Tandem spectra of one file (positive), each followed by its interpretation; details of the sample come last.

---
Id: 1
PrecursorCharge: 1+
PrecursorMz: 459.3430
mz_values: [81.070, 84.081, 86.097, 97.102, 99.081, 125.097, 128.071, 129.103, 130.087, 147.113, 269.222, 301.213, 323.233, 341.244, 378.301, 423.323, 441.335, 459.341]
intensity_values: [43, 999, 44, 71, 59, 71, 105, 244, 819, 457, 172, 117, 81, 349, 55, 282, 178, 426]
label: ["C6H9+", "C5H10N+", "C5H12N+", "C7H13+", "C6H11O+", "C8H13O+", "C6H10NO2+", "C6H13N2O+", "C6H12NO2+", "C6H15N2O2+", "C15H29N2O2+", "C15H29N2O4+", null, "C18H33N2O4+", "C23H40NO3+ (loss of CH7NO3)", "C24H43N2O4+ (loss of 2 H2O)", "C24H45N2O5+ (loss of H2O)", "C24H47N2O6+ (precursor)"]
Annotation: Ion C24H47N2O6+, likely [M+H]+ of C24H46N2O6; structure open. (p = 0.74). RT 5.1 min.

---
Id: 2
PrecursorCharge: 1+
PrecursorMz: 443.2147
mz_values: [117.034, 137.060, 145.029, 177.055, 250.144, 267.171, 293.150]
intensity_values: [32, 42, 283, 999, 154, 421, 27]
label: [null, "C8H9O2+", "C9H5O2+", "C10H9O3+", "C14H20NO3+", "C14H23N2O3+", null]
Annotation: Ion formula C24H31N2O6+; adduct and structure open. Class: Cinnamic acids and derivatives. (p = 0.95). RT 5.1 min.

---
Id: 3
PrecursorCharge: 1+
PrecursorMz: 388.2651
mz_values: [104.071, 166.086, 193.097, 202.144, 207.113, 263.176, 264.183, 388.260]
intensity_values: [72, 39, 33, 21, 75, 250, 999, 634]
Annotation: Unknown. RT 5.2 min.

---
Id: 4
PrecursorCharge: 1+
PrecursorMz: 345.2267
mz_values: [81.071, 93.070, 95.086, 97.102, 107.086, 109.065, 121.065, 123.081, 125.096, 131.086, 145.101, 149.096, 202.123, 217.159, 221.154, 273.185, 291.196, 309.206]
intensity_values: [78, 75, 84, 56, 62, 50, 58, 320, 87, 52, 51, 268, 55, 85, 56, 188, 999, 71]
label: ["C6H9+", "C7H9+", "C7H11+", "C7H13+", "C8H11+", "C7H9O+", "C8H9O+", "C8H11O+", "C8H13O+", "C10H11+", "C11H13+", "C10H13O+", null, "C15H21O+", null, "C18H25O2+ (loss of H8O4)", "C18H27O3+ (loss of 3 H2O)", "C18H29O4+ (loss of 2 H2O)"]
Annotation: Ion C18H33O6+, likely [M+H]+ of C18H32O6; structure open. (p = 0.86). RT 5.3 min.
Candidates for C18H32O6 [M+H]+, with the chance of each: 7% delta14-10-PhytoF, CCC(O)C=CC1OC(C(O)CCCCCCCC(=O)O)CC1O | 6% FA 18:2+4O, CCC(O)C1CC(O)C(C=CC(O)CCCCCCCC(=O)O)O1 | 4% delta10-13-PhytoF, CCC1OC(C(O)C=CC(O)CCCCCCCC(=O)O)CC1O | 4% delta14-9-PhytoF, CCC(O)C=CC(O)C1CC(O)C(CCCCCCCC(=O)O)O1 | 79% other

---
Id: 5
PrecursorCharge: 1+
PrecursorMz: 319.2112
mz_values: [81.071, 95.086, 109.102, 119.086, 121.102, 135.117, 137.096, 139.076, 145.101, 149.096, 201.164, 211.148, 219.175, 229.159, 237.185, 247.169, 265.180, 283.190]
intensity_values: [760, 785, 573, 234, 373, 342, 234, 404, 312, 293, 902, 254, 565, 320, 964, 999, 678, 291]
label: ["C6H9+", "C7H11+", "C8H13+", "C9H11+", "C9H13+", "C10H15+", "C9H13O+", "C8H11O2+", "C11H13+", "C10H13O+", "C15H21+", null, "C15H23O+", "C16H21O+ (loss of H10O5)", "C15H25O2+ (loss of CH6O4)", "C16H23O2+ (loss of H8O4)", "C16H25O3+ (loss of 3 H2O)", "C16H27O4+ (loss of 2 H2O)"]
Annotation: Ion C16H31O6+, likely [M+H]+ of C16H30O6; structure open. (p = 0.99). RT 5.4 min.
Candidates for C16H30O6 [M+H]+, with the chance of each: 23% 7,8-dihydroxyhexadecanedioic acid, O=C(O)CCCCCCCC(O)C(O)CCCCCC(=O)O | 77% other

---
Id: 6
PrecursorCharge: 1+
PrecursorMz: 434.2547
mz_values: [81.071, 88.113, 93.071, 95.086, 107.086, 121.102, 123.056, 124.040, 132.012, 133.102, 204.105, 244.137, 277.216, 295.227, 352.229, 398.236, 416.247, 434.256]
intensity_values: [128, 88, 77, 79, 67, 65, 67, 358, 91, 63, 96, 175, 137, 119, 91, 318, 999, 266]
label: ["C6H9+", "C5H14N+", "C7H9+", "C7H11+", "C8H11+", "C9H13+", null, "C6H6NO2+", "C4H6NO2S+", "C10H13+", "C9H18NO2S+", "C12H22NO2S+", "C18H29O2+", "C18H31O3+", null, "C21H36NO4S+ (loss of 2 H2O)", "C21H38NO5S+ (loss of H2O)", "C21H40NO6S+ (precursor)"]
Annotation: Ion C21H40NO6S+, likely [M+H]+ of C21H39NO6S; structure open. (p = 0.91). RT 5.4 min.

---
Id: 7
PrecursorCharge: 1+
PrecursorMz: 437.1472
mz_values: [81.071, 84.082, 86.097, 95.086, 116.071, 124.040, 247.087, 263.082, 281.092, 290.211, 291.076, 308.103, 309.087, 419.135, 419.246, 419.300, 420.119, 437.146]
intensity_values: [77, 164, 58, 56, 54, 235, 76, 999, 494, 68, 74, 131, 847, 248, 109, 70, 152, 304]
label: ["C6H9+", "C5H10N+", "C5H12N+", "C7H11+", "C5H10NO2+", "C6H6NO2+", "C16H11N2O+", "C16H11N2O2+", "C16H13N2O3+", null, "C17H11N2O3+", "C17H14N3O3+", "C17H13N2O4+", "C22H19N4O5+ (loss of H2O)", null, null, "C22H18N3O6+ (loss of NH3)", "C22H21N4O6+ (precursor)"]
Annotation: Ion C22H21N4O6+, likely [M+H]+ of C22H20N4O6; structure open. (p = 0.92). RT 5.4 min.
Candidates for C22H20N4O6 [M+H]+, with the chance of each: 22% NC(=O)CCC(NC(=O)c1cc2c([nH]c3ccccc32)c(-c2ccc(CO)o2)n1)C(=O)O (in silico) | 78% other

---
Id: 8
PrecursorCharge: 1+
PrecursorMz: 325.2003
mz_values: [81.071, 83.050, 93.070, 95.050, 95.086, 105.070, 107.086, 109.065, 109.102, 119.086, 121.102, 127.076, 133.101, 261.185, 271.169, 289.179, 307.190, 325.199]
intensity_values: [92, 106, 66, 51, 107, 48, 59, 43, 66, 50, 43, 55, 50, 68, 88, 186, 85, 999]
label: ["C6H9+", "C5H7O+", "C7H9+", "C6H7O+", "C7H11+", "C8H9+", "C8H11+", "C7H9O+", "C8H13+", "C9H11+", "C9H13+", null, "C10H13+", null, "C18H23O2+ (loss of 3 H2O)", "C18H25O3+ (loss of 2 H2O)", "C18H27O4+ (loss of H2O)", "C18H29O5+ (precursor)"]
Annotation: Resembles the [M+H-H2O]+ spectrum of FA 18:2;O3 (m/z 311.2217); the precursor differs by +O -H2. Ion formula C18H29O5+. Treat the relationship as a lead only. RT 5.5 min.

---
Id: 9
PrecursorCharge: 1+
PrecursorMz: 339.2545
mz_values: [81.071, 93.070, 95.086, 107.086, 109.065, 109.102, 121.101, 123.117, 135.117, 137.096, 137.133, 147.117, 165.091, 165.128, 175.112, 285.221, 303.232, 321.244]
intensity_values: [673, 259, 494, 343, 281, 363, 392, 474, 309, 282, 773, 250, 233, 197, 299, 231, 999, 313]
label: ["C6H9+", "C7H9+", "C7H11+", "C8H11+", "C7H9O+", "C8H13+", "C9H13+", "C9H15+", "C10H15+", "C9H13O+", "C10H17+", "C11H15+", "C10H13O2+", "C11H17O+", "C12H15O+", "C20H29O+ (loss of 3 H2O)", "C20H31O2+ (loss of 2 H2O)", "C20H33O3+ (loss of H2O)"]
Annotation: Ion C20H35O4+, likely [M+H]+ of C20H34O4; structure open. (p = 0.71). RT 5.5 min.

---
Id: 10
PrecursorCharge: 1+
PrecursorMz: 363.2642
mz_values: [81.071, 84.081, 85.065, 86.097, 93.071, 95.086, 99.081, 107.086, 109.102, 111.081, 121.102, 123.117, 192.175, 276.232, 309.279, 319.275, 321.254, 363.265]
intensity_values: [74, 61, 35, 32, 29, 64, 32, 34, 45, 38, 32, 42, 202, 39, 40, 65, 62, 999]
label: ["C6H9+", "C5H10N+", "C5H9O+", "C5H12N+", "C7H9+", "C7H11+", "C6H11O+", "C8H11+", "C8H13+", "C7H11O+", "C9H13+", "C9H15+", "C13H22N+", "C18H30NO+ (loss of C3H5NO2)", null, "C20H35N2O+ (loss of CO2)", "C19H33N2O2+ (loss of C2H2O)", "C21H35N2O3+ (precursor)"]
Annotation: Best ion formula, uncertain: C21H35N2O3+. (p = 0.76). RT 5.6 min.

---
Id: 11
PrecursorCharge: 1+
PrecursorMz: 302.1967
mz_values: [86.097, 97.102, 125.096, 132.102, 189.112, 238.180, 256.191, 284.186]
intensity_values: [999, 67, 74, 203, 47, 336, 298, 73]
label: ["C5H12N+", null, "C8H13O+", "C6H14NO2+", null, "C14H24NO2+ (loss of CH2O2 + H2O)", "C14H26NO3+ (loss of CH2O2)", "C15H26NO4+ (loss of H2O)"]
Annotation: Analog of 3-hydroxypentanoyl leucine (CCC(O)CC(=O)NC(CC(C)C)C(=O)O); mass difference +70.0419, +C4H6O. Ion C15H28NO5+, neutral C15H27NO5. The link is tentative. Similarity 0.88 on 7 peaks. RT 5.7 min.

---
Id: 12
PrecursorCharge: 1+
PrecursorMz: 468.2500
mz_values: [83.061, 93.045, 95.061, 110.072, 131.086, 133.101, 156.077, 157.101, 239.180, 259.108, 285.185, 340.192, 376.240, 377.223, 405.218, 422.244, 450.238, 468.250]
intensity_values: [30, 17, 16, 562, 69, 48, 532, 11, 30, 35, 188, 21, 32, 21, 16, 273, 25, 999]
label: ["C4H7N2+", null, null, "C5H8N3+", "C10H11+", "C10H13+", "C6H10N3O2+", null, "C18H23+", "C14H15N2O3+", "C19H25O2+", null, "C24H30N3O+ (loss of C2H4O4)", null, null, "C25H32N3O3+ (loss of CH2O2)", "C26H32N3O4+ (loss of H2O)", "C26H34N3O5+ (precursor)"]
Annotation: Ion C26H34N3O5+, likely [M+H]+ of C26H33N3O5; structure open. (p = 0.73). RT 5.7 min.

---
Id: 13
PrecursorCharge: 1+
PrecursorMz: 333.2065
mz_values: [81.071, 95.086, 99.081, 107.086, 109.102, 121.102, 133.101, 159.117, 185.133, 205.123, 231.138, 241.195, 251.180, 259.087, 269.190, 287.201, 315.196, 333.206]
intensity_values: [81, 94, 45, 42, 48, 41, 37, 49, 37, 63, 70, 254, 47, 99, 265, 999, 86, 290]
label: ["C6H9+", "C7H11+", "C6H11O+", "C8H11+", "C8H13+", "C9H13+", null, "C12H15+", null, "C13H17O2+", "C15H19O2+", "C18H25+ (loss of C2H4O4)", "C19H23+ (loss of CH6O4)", null, "C19H25O+ (loss of CH2O2 + H2O)", "C19H27O2+ (loss of CH2O2)", "C20H27O3+ (loss of H2O)", "C20H29O4+ (precursor)"]
Annotation: Ion formula C20H29O4+; adduct and structure open. (p = 1.00). RT 5.9 min.

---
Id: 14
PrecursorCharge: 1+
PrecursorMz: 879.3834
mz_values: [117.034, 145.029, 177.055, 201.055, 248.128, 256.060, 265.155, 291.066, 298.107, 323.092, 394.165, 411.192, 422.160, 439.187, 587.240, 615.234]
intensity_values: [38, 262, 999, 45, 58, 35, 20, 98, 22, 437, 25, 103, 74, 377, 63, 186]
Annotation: Not annotated. RT 6.0 min.

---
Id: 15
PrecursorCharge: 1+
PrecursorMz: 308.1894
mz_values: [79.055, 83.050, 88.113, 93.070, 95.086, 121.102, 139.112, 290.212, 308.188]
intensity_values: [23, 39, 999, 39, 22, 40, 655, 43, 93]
label: [null, null, "C5H14N+", null, null, "C9H13+", "C9H15O+", null, "C14H30NO4S+ (precursor)"]
Annotation: Ion C14H30NO4S+; neutral C14H29NO4S, RDBE 1; structure open. RT 6.0 min.

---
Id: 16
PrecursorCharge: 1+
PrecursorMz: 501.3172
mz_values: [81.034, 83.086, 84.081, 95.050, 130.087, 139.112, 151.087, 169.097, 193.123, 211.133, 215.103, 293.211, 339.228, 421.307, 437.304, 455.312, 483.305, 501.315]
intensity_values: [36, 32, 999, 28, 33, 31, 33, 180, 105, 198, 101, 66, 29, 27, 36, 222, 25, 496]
label: [null, null, "C5H10N+", null, null, null, null, "C8H13N2O2+", "C12H17O2+", "C12H19O3+", "C9H15N2O4+", "C18H29O3+", null, null, null, "C24H43N2O6+ (loss of CH2O2)", null, "C25H45N2O8+ (precursor)"]
Annotation: Formula only (level 4): C25H44N2O8, [M+H]+. RT 6.1 min.

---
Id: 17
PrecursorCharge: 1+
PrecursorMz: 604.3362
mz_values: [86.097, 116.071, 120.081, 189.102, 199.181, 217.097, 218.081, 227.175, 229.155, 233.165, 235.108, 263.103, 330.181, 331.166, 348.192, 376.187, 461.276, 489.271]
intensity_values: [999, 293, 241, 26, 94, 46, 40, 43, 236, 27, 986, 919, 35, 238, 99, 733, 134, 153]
label: ["C5H12N+", "C5H10NO2+", "C8H10N+", null, "C11H23N2O+", "C12H13N2O2+", "C12H12NO3+", "C12H23N2O2+", "C11H21N2O3+", null, "C12H15N2O3+", "C13H15N2O4+", null, "C18H23N2O4+", "C18H26N3O4+", "C19H26N3O5+", "C24H37N4O5+", "C25H37N4O6+"]
Annotation: Ion C30H46N5O8+, likely [M+H]+ of C30H45N5O8; structure open. (p = 0.97). RT 6.1 min.

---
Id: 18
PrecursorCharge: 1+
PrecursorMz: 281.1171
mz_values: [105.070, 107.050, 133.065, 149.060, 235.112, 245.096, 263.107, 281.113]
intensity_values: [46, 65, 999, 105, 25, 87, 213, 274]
label: ["C8H9+", "C7H7O+", "C9H9O+", "C9H9O2+", null, "C18H13O+ (loss of 2 H2O)", "C18H15O2+ (loss of H2O)", null]
Annotation: Ion formula C18H17O3+; adduct and structure open. (p = 0.98). RT 6.2 min.
Candidates for C18H18O4 [M+H-H2O]+, with the chance of each: 30% Enterolactone, O=C1OCC(Cc2cccc(O)c2)C1Cc1cccc(O)c1 | 70% other

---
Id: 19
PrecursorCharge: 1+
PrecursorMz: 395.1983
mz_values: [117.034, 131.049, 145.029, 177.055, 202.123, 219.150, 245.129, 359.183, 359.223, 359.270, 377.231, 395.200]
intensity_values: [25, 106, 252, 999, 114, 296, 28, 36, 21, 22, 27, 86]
label: ["C8H5O+", "C9H7O+", "C9H5O2+", "C10H9O3+", "C13H16NO+", "C13H19N2O+", null, null, null, null, null, "C23H27N2O4+ (precursor)"]
Annotation: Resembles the [M+H]+ spectrum of Diferuloyl putrescine (COc1cc(C=CC(=O)NCCCCNC(=O)C=Cc2ccc(O)c(OC)c2)ccc1O, m/z 441.2020); the precursor differs by -CH2O2. Ion C23H27N2O4+, neutral C23H26N2O4. The formula is firmer than the structure. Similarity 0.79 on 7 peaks. RT 6.3 min.

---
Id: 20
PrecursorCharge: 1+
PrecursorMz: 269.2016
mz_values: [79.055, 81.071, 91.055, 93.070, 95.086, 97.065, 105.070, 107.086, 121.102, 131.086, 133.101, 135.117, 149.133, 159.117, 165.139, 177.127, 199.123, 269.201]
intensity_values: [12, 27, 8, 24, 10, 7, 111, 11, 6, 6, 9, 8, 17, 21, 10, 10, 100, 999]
label: ["C6H7+", "C6H9+", "C7H7+", "C7H9+", "C7H11+", null, "C8H9+", "C8H11+", "C9H13+", "C10H11+", "C10H13+", "C10H15+", "C11H17+", "C12H15+", "C10H17N2+", null, "C13H15N2+ (loss of C5H10)", "C18H25N2+ (precursor)"]
Annotation: Ion formula C18H25N2+; adduct and structure open. (p = 0.98). RT 6.3 min.

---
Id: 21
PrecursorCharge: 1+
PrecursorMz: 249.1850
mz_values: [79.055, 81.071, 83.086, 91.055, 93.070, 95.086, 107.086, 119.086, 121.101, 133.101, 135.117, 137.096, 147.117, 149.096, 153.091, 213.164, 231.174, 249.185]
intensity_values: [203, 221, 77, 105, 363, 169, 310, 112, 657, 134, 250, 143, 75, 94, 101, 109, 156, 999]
label: ["C6H7+", "C6H9+", "C6H11+", "C7H7+", "C7H9+", "C7H11+", "C8H11+", "C9H11+", "C9H13+", "C10H13+", "C10H15+", "C9H13O+", "C11H15+", "C10H13O+", "C9H13O2+ (loss of C7H12)", "C16H21+ (loss of 2 H2O)", "C16H23O+ (loss of H2O)", "C16H25O2+ (precursor)"]
Annotation: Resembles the [M+H-H2O]+ spectrum of FA 18:4;O (m/z 275.2006); the precursor differs by -C2H2. Ion formula C16H25O2+. The formula is firmer than the structure. RT 6.5 min.

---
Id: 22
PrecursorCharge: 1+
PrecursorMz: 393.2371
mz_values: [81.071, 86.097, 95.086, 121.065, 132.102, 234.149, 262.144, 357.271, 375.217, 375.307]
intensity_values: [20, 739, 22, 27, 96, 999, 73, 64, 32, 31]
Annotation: No confident match or formula. RT 6.6 min.

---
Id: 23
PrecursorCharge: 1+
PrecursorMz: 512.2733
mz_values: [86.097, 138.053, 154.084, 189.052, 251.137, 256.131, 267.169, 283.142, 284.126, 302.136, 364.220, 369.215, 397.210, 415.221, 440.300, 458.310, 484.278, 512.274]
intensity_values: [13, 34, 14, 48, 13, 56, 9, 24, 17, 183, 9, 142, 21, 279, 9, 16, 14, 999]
label: ["C5H12N+", "C5H9NNaO2+", "C6H13NNaO2+", "C9H10NaO3+", "C11H20N2NaO3+", null, null, "C15H20N2NaO2+", null, null, null, "C20H30N2NaO3+", "C21H30N2NaO4+", "C21H32N2NaO5+ (loss of C5H7NO)", null, null, "C25H39N3NaO5+ (loss of CO)", "C26H39N3NaO6+ (precursor)"]
Annotation: Ion C26H39N3NaO6+, likely [M+Na]+ of C26H39N3O6; structure open. (p = 0.97). RT 6.6 min.

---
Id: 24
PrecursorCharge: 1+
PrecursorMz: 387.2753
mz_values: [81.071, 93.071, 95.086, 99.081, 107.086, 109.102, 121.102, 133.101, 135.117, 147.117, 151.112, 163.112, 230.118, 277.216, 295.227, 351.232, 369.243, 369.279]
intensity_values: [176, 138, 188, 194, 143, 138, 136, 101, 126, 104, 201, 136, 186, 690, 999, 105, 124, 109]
label: ["C6H9+", "C7H9+", "C7H11+", "C6H11O+", "C8H11+", "C8H13+", "C9H13+", "C10H13+", "C10H15+", "C11H15+", "C10H15O+", "C11H15O+", null, "C18H29O2+", "C18H31O3+ (loss of C3H8O3)", null, null, null]
Annotation: Ion C21H39O6+, likely [M+H]+ of C21H38O6; structure open. (p = 0.92). RT 6.8 min.

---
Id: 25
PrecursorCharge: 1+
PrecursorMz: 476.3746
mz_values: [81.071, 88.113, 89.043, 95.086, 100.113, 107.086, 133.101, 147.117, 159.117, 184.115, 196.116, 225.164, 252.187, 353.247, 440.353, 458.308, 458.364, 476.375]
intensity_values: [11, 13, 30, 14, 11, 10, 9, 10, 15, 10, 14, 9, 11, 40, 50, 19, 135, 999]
label: ["C6H9+", "C5H14N+", null, "C7H11+", "C6H14N+", "C8H11+", "C10H13+", "C11H15+", "C12H15+", null, null, "C17H21+", null, null, "C29H46NO2+ (loss of 2 H2O)", null, "C29H48NO3+ (loss of H2O)", "C29H50NO4+ (precursor)"]
Annotation: Ion formula C29H50NO4+; adduct and structure open. (p = 0.96). RT 6.8 min.

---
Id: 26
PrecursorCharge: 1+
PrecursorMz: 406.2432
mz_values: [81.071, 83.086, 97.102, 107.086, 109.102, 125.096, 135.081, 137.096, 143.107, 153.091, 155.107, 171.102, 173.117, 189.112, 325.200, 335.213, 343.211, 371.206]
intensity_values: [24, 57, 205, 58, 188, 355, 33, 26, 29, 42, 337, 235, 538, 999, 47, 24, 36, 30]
label: [null, "C6H11+", "C7H13+", "C8H11+", "C8H13+", "C8H13O+", null, null, null, "C9H13O2+", "C9H15O2+", "C9H15O3+", "C9H17O3+", "C9H17O4+", "C18H29O5+ (loss of CH7NO3)", null, null, null]
Annotation: Ion C19H36NO8+, likely [M+NH4]+ of C19H32O8; structure open. (p = 0.96). RT 6.9 min.
Candidates for C19H32O8 [M+NH4]+, with the chance of each: 20% 9-(8-carboxyoctanoyloxymethoxy)-9-oxononanoic acid, O=C(O)CCCCCCCC(=O)OCOC(=O)CCCCCCCC(=O)O | 3% O=C(O)CCCCCCCC(=O)OC(CCCCCCCC(=O)O)C(=O)O (in silico) | 77% other

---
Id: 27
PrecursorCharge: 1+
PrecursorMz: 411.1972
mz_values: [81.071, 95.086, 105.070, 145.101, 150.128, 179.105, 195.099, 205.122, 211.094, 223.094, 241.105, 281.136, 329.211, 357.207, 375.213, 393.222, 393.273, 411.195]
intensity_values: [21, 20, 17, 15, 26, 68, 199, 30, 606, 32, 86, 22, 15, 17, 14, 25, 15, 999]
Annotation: No annotation. RT 6.9 min.

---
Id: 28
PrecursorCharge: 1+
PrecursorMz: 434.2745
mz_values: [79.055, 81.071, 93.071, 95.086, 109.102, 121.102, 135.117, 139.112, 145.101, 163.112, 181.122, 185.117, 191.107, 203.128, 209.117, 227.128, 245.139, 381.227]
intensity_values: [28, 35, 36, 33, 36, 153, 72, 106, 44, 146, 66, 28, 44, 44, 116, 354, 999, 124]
label: [null, null, null, null, null, "C9H13+", "C10H15+", "C9H15O+", "C11H13+", "C11H15O+", "C11H17O2+", null, "C12H15O2+", "C10H19O4+", "C12H17O3+", "C12H19O4+", "C12H21O5+", "C21H33O6+ (loss of 2 H2O + NH3)"]
Annotation: Ion C21H40NO8+, likely [M+NH4]+ of C21H36O8; structure open. (p = 0.91). RT 7.2 min.

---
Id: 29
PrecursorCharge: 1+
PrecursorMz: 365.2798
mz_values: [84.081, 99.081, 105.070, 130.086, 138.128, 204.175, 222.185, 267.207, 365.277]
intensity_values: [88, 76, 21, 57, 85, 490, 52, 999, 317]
label: ["C5H10N+", "C6H11O+", null, "C6H12NO2+", "C9H16N+", "C14H22N+", "C14H24NO+", "C15H27N2O2+ (loss of C6H10O)", "C21H37N2O3+ (precursor)"]
Annotation: Ion C21H37N2O3+, likely [M+H]+ of C21H36N2O3; structure open. (p = 0.84). RT 7.3 min.

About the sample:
Organism: Mus musculus
Acquired on: Q Exactive
Study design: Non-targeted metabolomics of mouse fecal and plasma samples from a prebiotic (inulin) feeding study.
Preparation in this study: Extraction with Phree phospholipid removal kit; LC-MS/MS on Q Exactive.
Extract: Phree phospholipid removal kit
Treatment: inulin prebiotic
Material: feces
Title: Plasma and Fecal Samples
